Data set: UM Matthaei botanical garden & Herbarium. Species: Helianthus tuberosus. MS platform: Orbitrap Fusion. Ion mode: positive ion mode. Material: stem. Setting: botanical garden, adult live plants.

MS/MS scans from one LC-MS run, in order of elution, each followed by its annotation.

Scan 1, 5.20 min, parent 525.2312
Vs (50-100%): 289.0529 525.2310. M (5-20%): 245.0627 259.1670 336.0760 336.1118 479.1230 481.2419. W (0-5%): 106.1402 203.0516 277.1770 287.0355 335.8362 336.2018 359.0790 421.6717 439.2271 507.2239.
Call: Ion C24H38NaO11+, likely [M+Na]+ of C24H38O11; structure open. (p = 0.93).
Assigned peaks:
525.2310: C24H38NaO11+ precursor
507.2239: C24H36NaO10+ loss of H2O
481.2419: C23H38NaO9+ loss of CO2
289.0529: C9H14NaO9+
259.1670: C15H24NaO2+
245.0627: C8H14NaO7+

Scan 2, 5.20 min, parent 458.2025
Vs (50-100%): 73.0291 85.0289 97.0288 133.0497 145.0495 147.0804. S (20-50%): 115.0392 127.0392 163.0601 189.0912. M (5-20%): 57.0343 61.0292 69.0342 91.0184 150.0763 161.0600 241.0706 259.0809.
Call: Ion C21H32NO10+, likely [M+NH4]+ of C21H28O10; structure open. (p = 1.00).
Assigned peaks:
259.0809: C11H15O7+
241.0706: C11H13O6+
189.0912: C12H13O2+
163.0601: C6H11O5+
161.0600: C10H9O2+
150.0763: C5H12NO4+
147.0804: C10H11O+
145.0495: C6H9O4+
133.0497: C5H9O4+
127.0392: C6H7O3+
115.0392: C5H7O3+
97.0288: C5H5O2+
85.0289: C4H5O2+
73.0291: C3H5O2+
69.0342: C4H5O+
61.0292: C2H5O2+
57.0343: C3H5O+

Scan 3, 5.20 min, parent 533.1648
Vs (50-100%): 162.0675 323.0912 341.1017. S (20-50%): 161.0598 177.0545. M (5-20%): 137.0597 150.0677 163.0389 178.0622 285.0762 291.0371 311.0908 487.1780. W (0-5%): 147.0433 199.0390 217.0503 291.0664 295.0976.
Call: Ion C26H29O12+, likely [M+H]+ of C26H28O12; structure open. (p = 0.92).
Assigned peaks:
341.1017: C19H17O6+
323.0912: C19H15O5+
311.0908: C18H15O5+
291.0664: C18H11O4+
285.0762: C16H13O5+
199.0390: C12H7O3+
177.0545: C10H9O3+
163.0389: C9H7O3+
162.0675: C10H10O2+•
161.0598: C10H9O2+
137.0597: C8H9O2+

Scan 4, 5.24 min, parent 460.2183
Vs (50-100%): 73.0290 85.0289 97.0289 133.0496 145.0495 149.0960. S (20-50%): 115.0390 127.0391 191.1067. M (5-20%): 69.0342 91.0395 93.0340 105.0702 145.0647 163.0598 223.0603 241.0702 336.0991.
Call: Ion C21H34NO10+, likely [M+NH4]+ of C21H30O10; structure open. Class: Fatty Acyls. (p = 0.98).
Assigned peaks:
241.0702: C11H13O6+
223.0603: C11H11O5+
191.1067: C12H15O2+
163.0598: C6H11O5+
149.0960: C10H13O+
145.0647: C10H9O+
145.0495: C6H9O4+
133.0496: C5H9O4+
127.0391: C6H7O3+
115.0390: C5H7O3+
105.0702: C8H9+
97.0289: C5H5O2+
93.0340: C6H5O+
91.0395: C3H7O3+
85.0289: C4H5O2+
73.0290: C3H5O2+
69.0342: C4H5O+

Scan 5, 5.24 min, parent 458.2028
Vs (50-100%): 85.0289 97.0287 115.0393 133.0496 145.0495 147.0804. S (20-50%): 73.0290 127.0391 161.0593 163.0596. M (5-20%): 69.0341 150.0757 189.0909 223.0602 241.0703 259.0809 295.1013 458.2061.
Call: Ion C21H32NO10+, likely [M+NH4]+ of C21H28O10; structure open. (p = 0.99).
Assigned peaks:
458.2061: C21H32NO10+ precursor
259.0809: C11H15O7+
241.0703: C11H13O6+
223.0602: C11H11O5+
189.0909: C12H13O2+
163.0596: C6H11O5+
161.0593: C10H9O2+
150.0757: C5H12NO4+
147.0804: C10H11O+
145.0495: C6H9O4+
133.0496: C5H9O4+
127.0391: C6H7O3+
115.0393: C5H7O3+
97.0287: C5H5O2+
85.0289: C4H5O2+
73.0290: C3H5O2+
69.0341: C4H5O+

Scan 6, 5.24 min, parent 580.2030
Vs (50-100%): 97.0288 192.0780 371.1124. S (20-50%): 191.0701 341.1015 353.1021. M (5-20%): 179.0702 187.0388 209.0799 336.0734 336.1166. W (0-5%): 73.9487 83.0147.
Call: Ion C27H34NO13+, likely [M+NH4]+ of C27H30O13; structure open. (p = 0.90).
Assigned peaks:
371.1124: C20H19O7+
353.1021: C20H17O6+
341.1015: C19H17O6+
336.1166: C24H16O2+•
336.0734: C15H14NO8+
192.0780: C11H12O3+•
191.0701: C11H11O3+
187.0388: C11H7O3+
179.0702: C10H11O3+
97.0288: C5H5O2+

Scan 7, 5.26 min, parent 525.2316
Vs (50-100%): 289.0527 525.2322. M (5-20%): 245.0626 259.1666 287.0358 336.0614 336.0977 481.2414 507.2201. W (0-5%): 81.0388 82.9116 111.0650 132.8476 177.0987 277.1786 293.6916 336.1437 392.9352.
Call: Ion C24H38NaO11+, likely [M+Na]+ of C24H38O11; structure open. (p = 0.93).
Assigned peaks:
525.2322: C24H38NaO11+ precursor
507.2201: C24H36NaO10+ loss of H2O
481.2414: C23H38NaO9+ loss of CO2
289.0527: C9H14NaO9+
259.1666: C15H24NaO2+
245.0626: C8H14NaO7+

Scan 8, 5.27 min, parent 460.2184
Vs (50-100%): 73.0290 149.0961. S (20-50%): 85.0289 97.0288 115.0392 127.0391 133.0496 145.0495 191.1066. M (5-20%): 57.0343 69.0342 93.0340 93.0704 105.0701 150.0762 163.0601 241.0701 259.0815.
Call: Ion C21H34NO10+, likely [M+NH4]+ of C21H30O10; structure open. Class: Fatty Acyls. (p = 0.99).
Assigned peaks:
259.0815: C11H15O7+
241.0701: C11H13O6+
191.1066: C12H15O2+
163.0601: C6H11O5+
150.0762: C5H12NO4+
149.0961: C10H13O+
145.0495: C6H9O4+
133.0496: C5H9O4+
127.0391: C6H7O3+
115.0392: C5H7O3+
105.0701: C8H9+
97.0288: C5H5O2+
93.0704: C7H9+
93.0340: C6H5O+
85.0289: C4H5O2+
73.0290: C3H5O2+
69.0342: C4H5O+
57.0343: C3H5O+

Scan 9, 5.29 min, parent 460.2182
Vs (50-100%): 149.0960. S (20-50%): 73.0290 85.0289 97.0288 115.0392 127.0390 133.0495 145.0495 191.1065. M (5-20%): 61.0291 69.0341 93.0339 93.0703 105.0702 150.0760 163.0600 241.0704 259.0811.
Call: Ion C21H34NO10+, likely [M+NH4]+ of C21H30O10; structure open. Class: Fatty Acyls. (p = 0.99).
Assigned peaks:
259.0811: C11H15O7+
241.0704: C11H13O6+
191.1065: C12H15O2+
163.0600: C6H11O5+
150.0760: C5H12NO4+
149.0960: C10H13O+
145.0495: C6H9O4+
133.0495: C5H9O4+
127.0390: C6H7O3+
115.0392: C5H7O3+
105.0702: C8H9+
97.0288: C5H5O2+
93.0703: C7H9+
93.0339: C6H5O+
85.0289: C4H5O2+
73.0290: C3H5O2+
69.0341: C4H5O+
61.0291: C2H5O2+

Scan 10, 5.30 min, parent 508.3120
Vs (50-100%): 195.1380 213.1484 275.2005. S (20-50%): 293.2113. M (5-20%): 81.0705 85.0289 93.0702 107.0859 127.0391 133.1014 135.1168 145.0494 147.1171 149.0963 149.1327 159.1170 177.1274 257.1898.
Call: Ion C24H46NO10+, likely [M+NH4]+ of C24H42O10; structure open. Class: Fatty Acyls. (p = 0.97).
Assigned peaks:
275.2005: C18H27O2+
257.1898: C18H25O+
213.1484: C12H21O3+
195.1380: C12H19O2+
177.1274: C12H17O+
159.1170: C12H15+
149.1327: C11H17+
149.0963: C10H13O+
147.1171: C11H15+
145.0494: C6H9O4+
135.1168: C10H15+
133.1014: C10H13+
127.0391: C6H7O3+
107.0859: C8H11+
93.0702: C7H9+
85.0289: C4H5O2+
81.0705: C6H9+

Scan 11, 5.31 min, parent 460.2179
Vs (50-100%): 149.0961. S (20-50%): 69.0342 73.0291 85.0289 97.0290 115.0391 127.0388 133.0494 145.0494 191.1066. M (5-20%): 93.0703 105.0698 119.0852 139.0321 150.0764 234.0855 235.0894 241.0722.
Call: Ion C21H34NO10+, likely [M+NH4]+ of C21H30O10; structure open. Class: Fatty Acyls. (p = 0.98).
Assigned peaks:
241.0722: C11H13O6+
191.1066: C12H15O2+
150.0764: C5H12NO4+
149.0961: C10H13O+
145.0494: C6H9O4+
133.0494: C5H9O4+
127.0388: C6H7O3+
119.0852: C9H11+
115.0391: C5H7O3+
105.0698: C8H9+
97.0290: C5H5O2+
93.0703: C7H9+
85.0289: C4H5O2+
73.0291: C3H5O2+
69.0342: C4H5O+

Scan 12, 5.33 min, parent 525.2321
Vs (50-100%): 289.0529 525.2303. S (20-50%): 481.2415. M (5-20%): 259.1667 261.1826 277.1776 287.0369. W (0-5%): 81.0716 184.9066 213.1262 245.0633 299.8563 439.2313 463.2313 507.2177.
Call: Ion C24H38NaO11+, likely [M+Na]+ of C24H38O11; structure open. (p = 0.95).
Assigned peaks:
525.2303: C24H38NaO11+ precursor
481.2415: C23H38NaO9+ loss of CO2
439.2313: C21H36NaO8+ loss of C3H2O3
289.0529: C9H14NaO9+
287.0369: C9H12NaO9+
277.1776: C15H26NaO3+
261.1826: C15H26NaO2+
259.1667: C15H24NaO2+
245.0633: C8H14NaO7+

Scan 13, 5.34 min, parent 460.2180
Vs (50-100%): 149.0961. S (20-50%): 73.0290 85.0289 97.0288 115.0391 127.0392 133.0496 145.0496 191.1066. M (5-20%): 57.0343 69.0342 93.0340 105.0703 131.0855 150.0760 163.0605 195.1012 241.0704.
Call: Ion C21H34NO10+, likely [M+NH4]+ of C21H30O10; structure open. Class: Fatty Acyls. (p = 1.00).
Assigned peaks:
241.0704: C11H13O6+
195.1012: C11H15O3+
191.1066: C12H15O2+
163.0605: C6H11O5+
150.0760: C5H12NO4+
149.0961: C10H13O+
145.0496: C6H9O4+
133.0496: C5H9O4+
131.0855: C10H11+
127.0392: C6H7O3+
115.0391: C5H7O3+
105.0703: C8H9+
97.0288: C5H5O2+
93.0340: C6H5O+
85.0289: C4H5O2+
73.0290: C3H5O2+
69.0342: C4H5O+
57.0343: C3H5O+

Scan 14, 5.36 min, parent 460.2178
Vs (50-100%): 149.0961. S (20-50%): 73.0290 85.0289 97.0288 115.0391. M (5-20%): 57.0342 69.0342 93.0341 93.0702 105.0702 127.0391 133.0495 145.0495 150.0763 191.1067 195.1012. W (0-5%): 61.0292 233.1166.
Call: Ion C21H34NO10+, likely [M+NH4]+ of C21H30O10; structure open. Class: Fatty Acyls. (p = 0.99).
Assigned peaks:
233.1166: C14H17O3+
195.1012: C11H15O3+
191.1067: C12H15O2+
150.0763: C5H12NO4+
149.0961: C10H13O+
145.0495: C6H9O4+
133.0495: C5H9O4+
127.0391: C6H7O3+
115.0391: C5H7O3+
105.0702: C8H9+
97.0288: C5H5O2+
93.0702: C7H9+
93.0341: C6H5O+
85.0289: C4H5O2+
73.0290: C3H5O2+
69.0342: C4H5O+
61.0292: C2H5O2+
57.0342: C3H5O+

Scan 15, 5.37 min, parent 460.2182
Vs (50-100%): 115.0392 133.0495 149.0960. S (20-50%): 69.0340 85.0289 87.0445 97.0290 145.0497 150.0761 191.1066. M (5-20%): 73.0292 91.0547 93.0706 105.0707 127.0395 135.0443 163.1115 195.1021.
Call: The ion is C21H34NO10+. (p = 1.00).
Assigned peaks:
195.1021: C11H15O3+
191.1066: C12H15O2+
163.1115: C11H15O+
150.0761: C5H12NO4+
149.0960: C10H13O+
145.0497: C6H9O4+
135.0443: C8H7O2+
133.0495: C5H9O4+
127.0395: C6H7O3+
115.0392: C5H7O3+
105.0707: C8H9+
97.0290: C5H5O2+
93.0706: C7H9+
91.0547: C7H7+
87.0445: C4H7O2+
85.0289: C4H5O2+
73.0292: C3H5O2+
69.0340: C4H5O+

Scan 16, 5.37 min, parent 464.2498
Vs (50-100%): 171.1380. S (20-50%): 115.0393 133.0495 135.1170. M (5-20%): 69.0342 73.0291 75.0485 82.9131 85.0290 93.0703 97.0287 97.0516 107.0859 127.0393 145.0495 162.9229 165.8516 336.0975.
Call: Ion C21H38NO10+, likely [M+NH4]+ of C21H34O10; structure open. (p = 0.95).
Assigned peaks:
171.1380: C10H19O2+
145.0495: C6H9O4+
135.1170: C10H15+
133.0495: C5H9O4+
127.0393: C6H7O3+
115.0393: C5H7O3+
107.0859: C8H11+
97.0287: C5H5O2+
93.0703: C7H9+
85.0290: C4H5O2+
73.0291: C3H5O2+
69.0342: C4H5O+

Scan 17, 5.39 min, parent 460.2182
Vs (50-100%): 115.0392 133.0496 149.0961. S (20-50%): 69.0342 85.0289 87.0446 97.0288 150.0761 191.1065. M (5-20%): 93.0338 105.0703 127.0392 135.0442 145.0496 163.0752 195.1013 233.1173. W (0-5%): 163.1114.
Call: The ion is C21H34NO10+. (p = 1.00).
Assigned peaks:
233.1173: C14H17O3+
195.1013: C11H15O3+
191.1065: C12H15O2+
163.1114: C11H15O+
163.0752: C10H11O2+
150.0761: C5H12NO4+
149.0961: C10H13O+
145.0496: C6H9O4+
135.0442: C8H7O2+
133.0496: C5H9O4+
127.0392: C6H7O3+
115.0392: C5H7O3+
105.0703: C8H9+
97.0288: C5H5O2+
93.0338: C6H5O+
87.0446: C4H7O2+
85.0289: C4H5O2+
69.0342: C4H5O+

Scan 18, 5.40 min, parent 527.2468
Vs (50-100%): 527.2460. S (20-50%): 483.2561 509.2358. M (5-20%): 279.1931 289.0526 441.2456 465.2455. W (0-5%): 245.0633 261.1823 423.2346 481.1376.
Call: Ion C24H40NaO11+, likely [M+Na]+ of C24H40O11; structure open. (p = 0.74).
Assigned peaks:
527.2460: C24H40NaO11+ precursor
509.2358: C24H38NaO10+ loss of H2O
483.2561: C23H40NaO9+ loss of CO2
465.2455: C23H38NaO8+ loss of CH2O3
441.2456: C21H38NaO8+ loss of C3H2O3
423.2346: C21H36NaO7+
289.0526: C9H14NaO9+
279.1931: C15H28NaO3+
261.1823: C15H26NaO2+
245.0633: C8H14NaO7+

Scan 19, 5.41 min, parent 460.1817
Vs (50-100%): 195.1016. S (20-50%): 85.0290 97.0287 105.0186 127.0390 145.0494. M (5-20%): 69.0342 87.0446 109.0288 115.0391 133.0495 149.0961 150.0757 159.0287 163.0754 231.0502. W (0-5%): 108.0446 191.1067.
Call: Ion C20H30NO11+, likely [M+NH4]+ of C20H26O11; structure open. (p = 0.96).
Assigned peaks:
231.0502: C9H11O7+
195.1016: C11H15O3+
191.1067: C12H15O2+
163.0754: C10H11O2+
159.0287: C6H7O5+
150.0757: C5H12NO4+
149.0961: C10H13O+
145.0494: C6H9O4+
133.0495: C5H9O4+
127.0390: C6H7O3+
115.0391: C5H7O3+
109.0288: C6H5O2+
105.0186: C3H5O4+
97.0287: C5H5O2+
87.0446: C4H7O2+
85.0290: C4H5O2+
69.0342: C4H5O+
Structure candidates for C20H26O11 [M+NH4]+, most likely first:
C=CCc1cc(OC)c(OC2OC(COC(=O)CC(=O)O)C(O)C(O)C2O)c(OC)c1 (in silico) 0.11
other 0.89

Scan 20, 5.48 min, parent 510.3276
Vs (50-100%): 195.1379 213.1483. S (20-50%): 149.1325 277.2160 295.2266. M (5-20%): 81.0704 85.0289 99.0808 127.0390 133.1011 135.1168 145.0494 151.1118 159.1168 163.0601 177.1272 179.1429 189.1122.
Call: Ion C24H48NO10+, likely [M+NH4]+ of C24H44O10; structure open. Class: Fatty Acyls. (p = 0.98).
Assigned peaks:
277.2160: C18H29O2+
213.1483: C12H21O3+
195.1379: C12H19O2+
189.1122: C9H17O4+
179.1429: C12H19O+
177.1272: C12H17O+
163.0601: C6H11O5+
159.1168: C12H15+
151.1118: C10H15O+
149.1325: C11H17+
145.0494: C6H9O4+
135.1168: C10H15+
133.1011: C10H13+
127.0390: C6H7O3+
99.0808: C6H11O+
85.0289: C4H5O2+
81.0704: C6H9+

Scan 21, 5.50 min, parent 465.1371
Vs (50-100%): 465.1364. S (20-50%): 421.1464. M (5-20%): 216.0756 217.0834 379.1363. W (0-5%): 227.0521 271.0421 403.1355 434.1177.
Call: Ion C20H26NaO11+, likely [M+Na]+ of C20H26O11; structure open. (p = 0.97).
Assigned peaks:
465.1364: C20H26NaO11+ precursor
421.1464: C19H26NaO9+ loss of CO2
379.1363: C17H24NaO8+ loss of C3H2O3
271.0421: C9H12NaO8+
227.0521: C8H12NaO6+
217.0834: C11H14NaO3+
216.0756: C11H13NaO3+•
Structure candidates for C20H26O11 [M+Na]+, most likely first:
CC=Cc1cc(OC)c(OC2OC(COC(=O)CC(=O)O)C(O)C(O)C2O)c(OC)c1 (in silico) 0.18
other 0.82

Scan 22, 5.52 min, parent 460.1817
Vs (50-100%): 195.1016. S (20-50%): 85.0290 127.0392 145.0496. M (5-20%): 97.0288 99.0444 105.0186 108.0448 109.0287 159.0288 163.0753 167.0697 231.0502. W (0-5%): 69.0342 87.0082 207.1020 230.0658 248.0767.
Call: Ion C20H30NO11+, likely [M+NH4]+ of C20H26O11; structure open. (p = 0.98).
Assigned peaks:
248.0767: C9H14NO7+
231.0502: C9H11O7+
195.1016: C11H15O3+
167.0697: C9H11O3+
163.0753: C10H11O2+
159.0288: C6H7O5+
145.0496: C6H9O4+
127.0392: C6H7O3+
109.0287: C6H5O2+
105.0186: C3H5O4+
99.0444: C5H7O2+
97.0288: C5H5O2+
87.0082: C3H3O3+
85.0290: C4H5O2+
69.0342: C4H5O+
Structure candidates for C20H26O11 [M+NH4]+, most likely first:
C=CCc1cc(OC)c(OC2OC(COC(=O)CC(=O)O)C(O)C(O)C2O)c(OC)c1 (in silico) 0.11
other 0.89

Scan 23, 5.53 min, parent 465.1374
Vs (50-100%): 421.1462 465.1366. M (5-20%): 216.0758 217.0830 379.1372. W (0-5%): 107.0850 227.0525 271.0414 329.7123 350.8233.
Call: Ion C20H26NaO11+, likely [M+Na]+ of C20H26O11; structure open. (p = 0.97).
Assigned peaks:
465.1366: C20H26NaO11+ precursor
421.1462: C19H26NaO9+ loss of CO2
379.1372: C17H24NaO8+ loss of C3H2O3
227.0525: C8H12NaO6+
217.0830: C11H14NaO3+
216.0758: C11H13NaO3+•
Structure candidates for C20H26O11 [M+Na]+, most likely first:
CC=Cc1cc(OC)c(OC2OC(COC(=O)CC(=O)O)C(O)C(O)C2O)c(OC)c1 (in silico) 0.18
other 0.82

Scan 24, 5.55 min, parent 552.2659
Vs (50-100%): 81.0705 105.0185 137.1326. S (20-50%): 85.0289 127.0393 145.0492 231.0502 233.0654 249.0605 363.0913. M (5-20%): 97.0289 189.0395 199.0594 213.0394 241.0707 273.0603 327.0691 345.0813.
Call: Ion C24H42NO13+, likely [M+NH4]+ of C24H38O13; structure open. Class: Fatty Acyls. (p = 0.96).
Assigned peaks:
363.0913: C14H19O11+
273.0603: C11H13O8+
249.0605: C9H13O8+
241.0707: C11H13O6+
233.0654: C9H13O7+
231.0502: C9H11O7+
213.0394: C9H9O6+
189.0395: C7H9O6+
145.0492: C6H9O4+
137.1326: C10H17+
127.0393: C6H7O3+
105.0185: C3H5O4+
97.0289: C5H5O2+
85.0289: C4H5O2+
81.0705: C6H9+

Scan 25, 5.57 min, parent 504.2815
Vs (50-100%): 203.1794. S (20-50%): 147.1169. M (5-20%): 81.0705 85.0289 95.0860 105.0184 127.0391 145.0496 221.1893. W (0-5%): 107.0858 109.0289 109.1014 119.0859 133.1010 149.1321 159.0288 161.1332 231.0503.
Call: Ion C24H42NO10+, likely [M+NH4]+ of C24H38O10; structure open. Class: Prenol lipids. (p = 0.99).
Assigned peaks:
203.1794: C15H23+
161.1332: C12H17+
149.1321: C11H17+
147.1169: C11H15+
145.0496: C6H9O4+
133.1010: C10H13+
127.0391: C6H7O3+
109.0289: C6H5O2+
107.0858: C8H11+
105.0184: C3H5O4+
95.0860: C7H11+
85.0289: C4H5O2+
81.0705: C6H9+

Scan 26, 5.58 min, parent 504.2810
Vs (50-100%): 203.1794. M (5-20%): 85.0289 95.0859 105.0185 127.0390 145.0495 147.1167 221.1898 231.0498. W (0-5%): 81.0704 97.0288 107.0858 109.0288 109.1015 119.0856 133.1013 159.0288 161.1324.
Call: Ion C24H42NO10+, likely [M+NH4]+ of C24H38O10; structure open. Class: Prenol lipids. (p = 0.99).
Assigned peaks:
231.0498: C9H11O7+
221.1898: C15H25O+
203.1794: C15H23+
147.1167: C11H15+
145.0495: C6H9O4+
127.0390: C6H7O3+
109.1015: C8H13+
107.0858: C8H11+
105.0185: C3H5O4+
95.0859: C7H11+
85.0289: C4H5O2+
81.0704: C6H9+

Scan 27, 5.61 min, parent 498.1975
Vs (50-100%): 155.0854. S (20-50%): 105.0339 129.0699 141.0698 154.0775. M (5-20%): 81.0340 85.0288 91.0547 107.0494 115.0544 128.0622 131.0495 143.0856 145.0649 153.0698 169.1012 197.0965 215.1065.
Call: Ion C23H32NO11+, likely [M+NH4]+ of C23H28O11; structure open. (p = 0.93).
Assigned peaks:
215.1065: C14H15O2+
197.0965: C14H13O+
169.1012: C13H13+
155.0854: C12H11+
154.0775: C12H10+•
153.0698: C12H9+
145.0649: C10H9O+
143.0856: C11H11+
141.0698: C11H9+
131.0495: C9H7O+
129.0699: C10H9+
115.0544: C9H7+
107.0494: C7H7O+
105.0339: C7H5O+
91.0547: C7H7+
85.0288: C4H5O2+
81.0340: C5H5O+

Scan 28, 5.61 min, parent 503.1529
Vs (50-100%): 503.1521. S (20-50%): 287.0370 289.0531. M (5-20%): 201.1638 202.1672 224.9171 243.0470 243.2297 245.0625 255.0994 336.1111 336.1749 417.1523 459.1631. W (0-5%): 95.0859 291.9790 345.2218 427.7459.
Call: Ion C23H28NaO11+, likely [M+Na]+ of C23H28O11; structure open. (p = 0.94).
Assigned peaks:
503.1521: C23H28NaO11+ precursor
459.1631: C22H28NaO9+ loss of CO2
417.1523: C20H26NaO8+ loss of C3H2O3
289.0531: C9H14NaO9+
287.0370: C9H12NaO9+
255.0994: C14H16NaO3+
243.0470: C8H12NaO7+
201.1638: C15H21+
95.0859: C7H11+

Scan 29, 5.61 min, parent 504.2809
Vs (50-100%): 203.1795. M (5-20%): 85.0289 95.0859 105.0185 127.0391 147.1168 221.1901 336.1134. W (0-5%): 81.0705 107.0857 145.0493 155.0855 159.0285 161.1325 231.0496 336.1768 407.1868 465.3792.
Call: Ion C24H42NO10+, likely [M+NH4]+ of C24H38O10; structure open. Class: Prenol lipids. (p = 0.96).
Assigned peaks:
221.1901: C15H25O+
203.1795: C15H23+
147.1168: C11H15+
127.0391: C6H7O3+
107.0857: C8H11+
105.0185: C3H5O4+
95.0859: C7H11+
85.0289: C4H5O2+
